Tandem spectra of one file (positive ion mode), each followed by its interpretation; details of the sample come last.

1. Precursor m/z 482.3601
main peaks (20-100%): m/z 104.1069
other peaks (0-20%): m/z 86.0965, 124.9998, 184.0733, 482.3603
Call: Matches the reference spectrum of LPC O-16:0: C24H52NO6P, ion [M+H]+. Observed at 384 s.
Peak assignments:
m/z 86.0965 C5H12N+
m/z 104.1069 C5H14NO+
m/z 124.9998 C2H6O4P+
m/z 184.0733 C5H15NO4P+
m/z 482.3603 precursor

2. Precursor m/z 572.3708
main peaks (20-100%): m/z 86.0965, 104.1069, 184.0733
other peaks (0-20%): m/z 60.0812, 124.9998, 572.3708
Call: lysophosphatidylcholine; LPC 22:4; C30H54NO7P; [M+H]+. Double-bond position and branching are not determined. Observed at 391 s.
Peak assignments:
m/z 60.0812 C3H10N+
m/z 86.0965 C5H12N+
m/z 104.1069 C5H14NO+
m/z 124.9998 C2H6O4P+
m/z 184.0733 C5H15NO4P+
m/z 572.3708 precursor

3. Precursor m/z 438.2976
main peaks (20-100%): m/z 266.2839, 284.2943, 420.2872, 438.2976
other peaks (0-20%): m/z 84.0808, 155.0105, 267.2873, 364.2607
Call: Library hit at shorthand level: LPE O-16:1 | C21H44NO6P | [M+H]+. Observed at 384 s.
Peak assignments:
m/z 84.0808 C5H10N+
m/z 155.0105 C3H8O5P+
m/z 266.2839 C18H36N+ (loss of C3H9O6P)
m/z 284.2943 C18H38NO+ (loss of C3H7O5P)
m/z 364.2607 C18H39NO4P+ (loss of C3H6O2)
m/z 420.2872 C21H43NO5P+ (loss of H2O)
m/z 438.2976 precursor

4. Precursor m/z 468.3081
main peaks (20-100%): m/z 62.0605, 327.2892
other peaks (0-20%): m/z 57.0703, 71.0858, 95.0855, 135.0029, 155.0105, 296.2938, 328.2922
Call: Level 3: LPE 17:0 | C22H46NO7P | [M+H]+. Observed at 392 s.
Peak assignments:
m/z 57.0703 C4H9+
m/z 62.0605 C2H8NO+
m/z 71.0858 C5H11+
m/z 95.0855 C7H11+
m/z 155.0105 C3H8O5P+
m/z 296.2938 C19H38NO+ (loss of C3H9O6P)
m/z 327.2892 C20H39O3+ (loss of C2H8NO4P)

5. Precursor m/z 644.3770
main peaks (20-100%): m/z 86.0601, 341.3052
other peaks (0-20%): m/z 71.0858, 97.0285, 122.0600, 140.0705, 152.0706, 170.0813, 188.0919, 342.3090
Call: Likely formula C29H58NO12P ([M+H]+, ion C29H59NO12P+). Confidence 0.98. Observed at 397 s.
Peak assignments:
m/z 71.0858 C5H11+
m/z 86.0601 C4H8NO+
m/z 97.0285 C5H5O2+
m/z 122.0600 C7H8NO+
m/z 140.0705 C7H10NO2+
m/z 152.0706 C8H10NO2+
m/z 170.0813 C8H12NO3+
m/z 188.0919 C8H14NO4+
m/z 341.3052 C21H41O3+
Candidates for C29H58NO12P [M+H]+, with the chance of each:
CCCCCCCCCCCCCCCCCC(=O)OCC(O)COP(=O)(O)OCCNCC1(O)OCC(O)C(O)C1O, p=20%
CCCCCCCCCCCCCCCCCC(=O)OC(CO)COP(=O)(O)OCCNCC1(O)OCC(O)C(O)C1O, p=7%
CCCCCCCCCCCCCCCCCC(=O)OCC(O)COP(=O)(O)OCCNC1OC(CO)C(O)C(O)C1O (in silico), p=6%
none of these, p=67%

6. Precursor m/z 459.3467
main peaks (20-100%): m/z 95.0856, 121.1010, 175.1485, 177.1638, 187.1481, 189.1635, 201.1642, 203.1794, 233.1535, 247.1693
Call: Likely formula C29H46O4 ([M+H]+, ion C29H47O4+). Confidence 0.97. Observed at 389 s.
Peak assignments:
m/z 95.0856 C7H11+
m/z 121.1010 C9H13+
m/z 175.1485 C13H19+
m/z 177.1638 C13H21+
m/z 187.1481 C14H19+
m/z 189.1635 C14H21+
m/z 201.1642 C15H21+
m/z 203.1794 C15H23+
m/z 233.1535 C15H21O2+
m/z 247.1693 C16H23O2+

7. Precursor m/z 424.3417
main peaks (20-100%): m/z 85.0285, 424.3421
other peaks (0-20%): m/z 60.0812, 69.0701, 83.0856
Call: Ion formula C25H46NO4+; adduct and structure open. Class: Fatty Acyls. Confidence 1.00. Observed at 387 s.
Peak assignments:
m/z 60.0812 C3H10N+
m/z 69.0701 C5H9+
m/z 83.0856 C6H11+
m/z 85.0285 C4H5O2+
m/z 424.3421 precursor

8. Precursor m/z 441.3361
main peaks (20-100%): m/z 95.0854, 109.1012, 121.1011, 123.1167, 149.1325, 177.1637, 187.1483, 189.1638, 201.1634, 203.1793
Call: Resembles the [M+H-2H2O]+ spectrum of Obeticholic acid (CCC1C(O)C2C3CCC(C(C)CCC(=O)O)C3(C)CCC2C2(C)CCC(O)CC12, m/z 385.3101); the precursor differs by +C3H4O. Ion formula C29H45O3+. Treat the relationship as a lead only. Observed at 398 s.
Peak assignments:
m/z 95.0854 C7H11+
m/z 109.1012 C8H13+
m/z 121.1011 C9H13+
m/z 123.1167 C9H15+
m/z 149.1325 C11H17+
m/z 177.1637 C13H21+
m/z 187.1483 C14H19+
m/z 189.1638 C14H21+
m/z 201.1634 C15H21+
m/z 203.1793 C15H23+

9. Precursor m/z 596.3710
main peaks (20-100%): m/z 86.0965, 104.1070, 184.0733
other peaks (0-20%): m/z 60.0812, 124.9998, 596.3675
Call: LPC 24:6, C32H54NO7P, [M+H]+; lysophosphatidylcholine by its class-specific fragments. Observed at 388 s.
Peak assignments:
m/z 60.0812 C3H10N+
m/z 86.0965 C5H12N+
m/z 104.1070 C5H14NO+
m/z 124.9998 C2H6O4P+
m/z 184.0733 C5H15NO4P+
m/z 596.3675 precursor

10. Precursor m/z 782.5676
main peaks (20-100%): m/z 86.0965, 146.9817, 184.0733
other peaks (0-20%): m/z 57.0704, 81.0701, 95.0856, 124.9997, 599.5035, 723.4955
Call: Ion formula C42H82NNaO8P+; adduct and structure open. Confidence 0.95. Observed at 391 s.
Peak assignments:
m/z 57.0704 C4H9+
m/z 81.0701 C6H9+
m/z 86.0965 C5H12N+
m/z 95.0856 C7H11+
m/z 146.9817 C2H5NaO4P+
m/z 723.4955 C39H73NaO8P+ (loss of C3H9N)

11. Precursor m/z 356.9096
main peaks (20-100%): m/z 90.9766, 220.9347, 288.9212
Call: Unassigned. Observed at 399 s.

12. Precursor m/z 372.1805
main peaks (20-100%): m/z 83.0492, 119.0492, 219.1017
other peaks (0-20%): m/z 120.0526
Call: Likely formula C21H22O5 ([M+NH4]+, ion C21H26NO5+). Class: Benzene and substituted derivatives. Confidence 0.98. Observed at 384 s.
Peak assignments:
m/z 83.0492 C5H7O+
m/z 119.0492 C8H7O+
m/z 219.1017 C13H15O3+ (loss of C8H11NO2)
Candidates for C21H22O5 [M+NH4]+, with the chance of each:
Cc1ccc(C(=O)OC2COC(C)C2OC(=O)c2ccc(C)cc2)cc1 (in silico), p=4%
Cc1ccc(C(=O)OCC2CCC(OC(=O)c3ccc(C)cc3)O2)cc1, p=4%
Cc1ccc(C(=O)OCC2OCCC2OC(=O)c2ccc(C)cc2)cc1 (in silico), p=3%
none of these, p=89%

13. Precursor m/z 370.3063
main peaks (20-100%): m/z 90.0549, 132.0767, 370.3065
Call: Likely formula C20H39N3O3 ([M+H]+, ion C20H40N3O3+). Confidence 0.98. Observed at 392 s.
Peak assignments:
m/z 90.0549 C3H8NO2+
m/z 132.0767 C4H10N3O2+
m/z 370.3065 precursor

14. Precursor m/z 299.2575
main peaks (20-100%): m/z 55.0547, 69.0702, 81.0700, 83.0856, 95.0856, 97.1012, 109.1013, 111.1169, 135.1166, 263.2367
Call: Ion formula C18H35O3+; adduct and structure open. Confidence 1.00. Observed at 388 s.
Peak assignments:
m/z 55.0547 C4H7+
m/z 69.0702 C5H9+
m/z 81.0700 C6H9+
m/z 83.0856 C6H11+
m/z 95.0856 C7H11+
m/z 97.1012 C7H13+
m/z 109.1013 C8H13+ (loss of C10H22O3)
m/z 111.1169 C8H15+ (loss of C10H20O3)
m/z 135.1166 C10H15+ (loss of C8H20O3)
m/z 263.2367 C18H31O+ (loss of 2 H2O)

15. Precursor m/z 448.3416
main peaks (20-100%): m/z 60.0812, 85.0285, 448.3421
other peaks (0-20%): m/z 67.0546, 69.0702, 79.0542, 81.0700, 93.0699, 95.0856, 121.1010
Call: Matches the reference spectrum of CAR 20:4: C27H45NO4, ion [M+H]+. The chain is known only by its carbons and double bonds. Observed at 388 s.
Peak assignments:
m/z 60.0812 C3H10N+
m/z 67.0546 C5H7+
m/z 69.0702 C5H9+
m/z 79.0542 C6H7+
m/z 81.0700 C6H9+
m/z 85.0285 C4H5O2+
m/z 93.0699 C7H9+
m/z 95.0856 C7H11+
m/z 121.1010 C9H13+
m/z 448.3421 precursor

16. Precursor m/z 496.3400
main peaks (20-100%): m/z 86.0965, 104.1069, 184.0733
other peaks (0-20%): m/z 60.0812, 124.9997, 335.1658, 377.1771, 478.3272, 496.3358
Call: LPC 16:0, C24H50NO7P, [M+H]+; lysophosphatidylcholine by its class-specific fragments. Observed at 400 s.
Peak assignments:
m/z 60.0812 C3H10N+
m/z 86.0965 C5H12N+
m/z 104.1069 C5H14NO+
m/z 124.9997 C2H6O4P+
m/z 184.0733 C5H15NO4P+
m/z 496.3358 precursor

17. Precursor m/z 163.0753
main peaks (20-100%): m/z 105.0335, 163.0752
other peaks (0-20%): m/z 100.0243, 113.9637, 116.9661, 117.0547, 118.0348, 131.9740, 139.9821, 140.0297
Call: Ion formula C10H11O2+; adduct and structure open. Confidence 0.94. Observed at 393 s.
Peak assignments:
m/z 105.0335 C7H5O+ (loss of C3H6O)
m/z 163.0752 precursor
Candidates, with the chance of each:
3-hydroxypropyl benzoate, O=C(OCCCO)c1ccccc1 as [M+H-H2O]+, p=5%
Benzoylacetone, CC(=O)CC(=O)c1ccccc1 as [M+H]+, p=5%
Allyl benzoate, C=CCOC(=O)c1ccccc1 as [M+H]+, p=4%
none of these, p=86%

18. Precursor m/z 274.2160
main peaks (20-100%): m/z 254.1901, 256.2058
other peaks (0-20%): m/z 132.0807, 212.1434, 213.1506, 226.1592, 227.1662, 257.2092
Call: Best ion formula, uncertain: C18H28NO+. Confidence 0.66. Observed at 393 s.
Peak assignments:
m/z 132.0807 C9H10N+ (loss of C9H18O)
m/z 212.1434 C15H18N+ (loss of C3H10O)
m/z 226.1592 C16H20N+ (loss of C2H8O)
m/z 256.2058 C18H26N+ (loss of H2O)

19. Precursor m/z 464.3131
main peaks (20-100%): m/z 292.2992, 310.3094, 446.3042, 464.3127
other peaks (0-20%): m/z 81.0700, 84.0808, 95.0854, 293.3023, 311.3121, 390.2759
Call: Likely formula C23H46NO6P ([M+H]+, ion C23H47NO6P+). Confidence 0.98. Observed at 394 s.
Peak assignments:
m/z 81.0700 C6H9+
m/z 84.0808 C5H10N+
m/z 95.0854 C7H11+
m/z 292.2992 C20H38N+ (loss of C3H9O6P)
m/z 310.3094 C20H40NO+ (loss of C3H7O5P)
m/z 390.2759 C20H41NO4P+ (loss of C3H6O2)
m/z 446.3042 C23H45NO5P+ (loss of H2O)
m/z 464.3127 precursor
Candidates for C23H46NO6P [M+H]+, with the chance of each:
CCCCCC=CCC=CCCCCCCCCNCCOP(=O)(O)OCC(O)CO (in silico), p=13%
none of these, p=87%

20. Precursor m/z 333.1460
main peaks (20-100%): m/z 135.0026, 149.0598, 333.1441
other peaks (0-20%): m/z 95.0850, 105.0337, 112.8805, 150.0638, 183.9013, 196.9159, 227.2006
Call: No confident match or formula. Observed at 399 s.
